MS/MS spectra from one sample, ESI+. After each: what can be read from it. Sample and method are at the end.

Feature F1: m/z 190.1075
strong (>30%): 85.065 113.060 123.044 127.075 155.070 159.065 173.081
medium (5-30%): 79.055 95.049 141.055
Likely formula C8H12O4 ([M+NH4]+, ion C8H16NO4+). tR 4.0 min.
Fragment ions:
173.081 C8H13O4+
159.065 C7H11O4+
155.070 C8H11O3+
141.055 C7H9O3+
127.075 C7H11O2+
123.044 C7H7O2+
113.060 C6H9O2+
95.049 C6H7O+
85.065 C5H9O+
79.055 C6H7+
Structure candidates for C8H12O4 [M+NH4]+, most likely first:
methyl 5,5-dimethyl-2-oxooxolane-3-carboxylate, COC(=O)C1CC(C)(C)OC1=O 0.13
methyl (2R,3R)-2,3-dimethyl-5-oxooxolane-2-carboxylate, COC(=O)C1(C)OC(=O)CC1C 0.03
other 0.84

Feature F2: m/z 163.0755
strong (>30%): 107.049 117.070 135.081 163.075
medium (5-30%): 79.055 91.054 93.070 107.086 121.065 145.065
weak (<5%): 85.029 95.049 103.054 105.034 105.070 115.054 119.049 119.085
The ion is C10H11O2+. tR 4.0 min.
Fragment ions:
163.075 precursor
145.065 C10H9O+
135.081 C9H11O+
121.065 C8H9O+
119.085 C9H11+
117.070 C9H9+
115.054 C9H7+
107.086 C8H11+
107.049 C7H7O+
105.070 C8H9+
105.034 C7H5O+
103.054 C8H7+
95.049 C6H7O+
93.070 C7H9+
91.054 C7H7+
85.029 C4H5O2+
79.055 C6H7+

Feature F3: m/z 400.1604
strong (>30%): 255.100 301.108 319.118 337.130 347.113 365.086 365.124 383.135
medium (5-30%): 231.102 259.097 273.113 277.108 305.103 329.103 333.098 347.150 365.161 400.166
Likely formula C18H22O9 ([M+NH4]+, ion C18H26NO9+). tR 4.0 min.
Fragment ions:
383.135 C18H23O9+
365.124 C18H21O8+
347.113 C18H19O7+
333.098 C17H17O7+
329.103 C18H17O6+
319.118 C17H19O6+
301.108 C17H17O5+
277.108 C15H17O5+
273.113 C16H17O4+
259.097 C15H15O4+
231.102 C14H15O3+

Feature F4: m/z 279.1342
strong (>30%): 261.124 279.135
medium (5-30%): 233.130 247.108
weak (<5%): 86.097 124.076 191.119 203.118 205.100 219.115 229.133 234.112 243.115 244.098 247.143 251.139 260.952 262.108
The ion is C14H19N2O4+. tR 4.0 min.
Fragment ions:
279.135 precursor
262.108 C14H16NO4+
261.124 C14H17N2O3+
251.139 C13H19N2O3+
247.108 C13H15N2O3+
234.112 C13H16NO3+
233.130 C13H17N2O2+
203.118 C12H15N2O+
124.076 C7H10NO+

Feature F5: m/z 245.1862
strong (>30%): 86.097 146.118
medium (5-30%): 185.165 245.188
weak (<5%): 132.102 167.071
Likely formula C12H24N2O3 ([M+H]+, ion C12H25N2O3+). Likely class: Carboxylic acids and derivatives. tR 4.0 min.
Fragment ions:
245.188 precursor
185.165 C10H21N2O+
146.118 C7H16NO2+
132.102 C6H14NO2+
86.097 C5H12N+
Structure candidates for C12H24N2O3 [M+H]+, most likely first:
COC(=O)C(CC(C)C)NC(=O)C(N)C(C)C 0.12
other 0.88

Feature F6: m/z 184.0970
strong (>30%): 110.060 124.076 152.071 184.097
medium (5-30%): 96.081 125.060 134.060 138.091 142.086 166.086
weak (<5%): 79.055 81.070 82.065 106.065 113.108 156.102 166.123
The ion is C9H14NO3+. tR 4.0 min.
Fragment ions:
184.097 precursor
166.086 C9H12NO2+
152.071 C8H10NO2+
142.086 C7H12NO2+
138.091 C8H12NO+
134.060 C8H8NO+
125.060 C7H9O2+
124.076 C7H10NO+
110.060 C6H8NO+
106.065 C7H8N+
96.081 C6H10N+

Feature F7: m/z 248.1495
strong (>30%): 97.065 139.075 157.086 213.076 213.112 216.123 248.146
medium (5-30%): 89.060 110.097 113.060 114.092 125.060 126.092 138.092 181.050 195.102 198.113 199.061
Tentative composition C11H22NO5+. tR 4.1 min.
Fragment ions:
216.123 C10H18NO4+
213.112 C11H17O4+
198.113 C10H16NO3+
195.102 C11H15O3+
157.086 C8H13O3+
139.075 C8H11O2+
125.060 C7H9O2+
113.060 C6H9O2+
97.065 C6H9O+
89.060 C4H9O2+

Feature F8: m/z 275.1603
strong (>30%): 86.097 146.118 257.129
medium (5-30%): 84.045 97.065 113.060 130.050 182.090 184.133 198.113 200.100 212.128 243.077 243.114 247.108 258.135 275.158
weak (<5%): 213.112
Likely formula C12H22N2O5 ([M+H]+, ion C12H23N2O5+). Likely class: Carboxylic acids and derivatives. tR 4.1 min.
Fragment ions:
275.158 precursor
213.112 C11H17O4+
212.128 C11H18NO3+
198.113 C10H16NO3+
184.133 C10H18NO2+
146.118 C7H16NO2+
130.050 C5H8NO3+
113.060 C6H9O2+
97.065 C6H9O+
86.097 C5H12N+
84.045 C4H6NO+
Structure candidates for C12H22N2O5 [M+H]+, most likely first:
COC(=O)C(CC(C)C)NC(=O)CCC(N)C(=O)O (in silico) 0.23
other 0.77

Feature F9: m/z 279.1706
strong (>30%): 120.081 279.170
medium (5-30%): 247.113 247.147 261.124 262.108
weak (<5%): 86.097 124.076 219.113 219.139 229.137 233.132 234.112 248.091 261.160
Likely formula C15H22N2O3 ([M+H]+, ion C15H23N2O3+). Likely class: Carboxylic acids and derivatives. tR 4.1 min.
Fragment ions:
279.170 precursor
261.160 C15H21N2O2+
234.112 C13H16NO3+
219.139 C14H19O2+
219.113 C12H15N2O2+
120.081 C8H10N+

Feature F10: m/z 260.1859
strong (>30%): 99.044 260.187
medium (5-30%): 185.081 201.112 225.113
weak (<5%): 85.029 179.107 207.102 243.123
The ion is C13H26NO4+. tR 4.1 min.
Fragment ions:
260.187 precursor
201.112 C10H17O4+
179.107 C11H15O2+
99.044 C5H7O2+
Structure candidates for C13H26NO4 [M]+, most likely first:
[4-carboxy-3-(3-methylbutanoyloxy)butyl]-trimethylazanium, CC(C)CC(=O)OC(CC[N+](C)(C)C)CC(=O)O 0.08
(4-carboxy-3-pentanoyloxybutyl)-trimethylazanium, CCCCC(=O)OC(CC[N+](C)(C)C)CC(=O)O 0.05
other 0.87

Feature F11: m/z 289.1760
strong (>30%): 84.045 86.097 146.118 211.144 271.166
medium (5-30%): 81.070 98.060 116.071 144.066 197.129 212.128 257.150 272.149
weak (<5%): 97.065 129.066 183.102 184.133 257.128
Likely formula C13H24N2O5 ([M+H]+, ion C13H25N2O5+). Likely class: Carboxylic acids and derivatives. tR 4.1 min.
Fragment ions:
272.149 C13H22NO5+
271.166 C13H23N2O4+
257.150 C12H21N2O4+
212.128 C11H18NO3+
211.144 C11H19N2O2+
197.129 C10H17N2O2+
146.118 C7H16NO2+
144.066 C6H10NO3+
116.071 C5H10NO2+
98.060 C5H8NO+
97.065 C6H9O+
86.097 C5H12N+
84.045 C4H6NO+
81.070 C6H9+

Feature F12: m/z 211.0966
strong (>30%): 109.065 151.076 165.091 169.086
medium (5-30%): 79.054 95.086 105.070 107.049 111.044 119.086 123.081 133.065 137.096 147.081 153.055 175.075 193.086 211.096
The ion is C11H15O4+. tR 4.1 min.
Fragment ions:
211.096 precursor
193.086 C11H13O3+
175.075 C11H11O2+
169.086 C9H13O3+
165.091 C10H13O2+
153.055 C8H9O3+
151.076 C9H11O2+
147.081 C10H11O+
137.096 C9H13O+
133.065 C9H9O+
123.081 C8H11O+
119.086 C9H11+
111.044 C6H7O2+
109.065 C7H9O+
107.049 C7H7O+
105.070 C8H9+
95.086 C7H11+
79.054 C6H7+

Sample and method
Source given for the study: environmental samples
Study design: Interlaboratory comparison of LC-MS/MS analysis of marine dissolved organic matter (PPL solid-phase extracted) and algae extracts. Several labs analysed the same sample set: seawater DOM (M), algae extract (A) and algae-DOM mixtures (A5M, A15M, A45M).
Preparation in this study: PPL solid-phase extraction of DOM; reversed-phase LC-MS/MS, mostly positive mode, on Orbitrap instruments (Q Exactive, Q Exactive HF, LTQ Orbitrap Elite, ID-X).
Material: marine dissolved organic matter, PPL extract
Extract: PPL solid-phase extraction
Method: laboratory 1
Project: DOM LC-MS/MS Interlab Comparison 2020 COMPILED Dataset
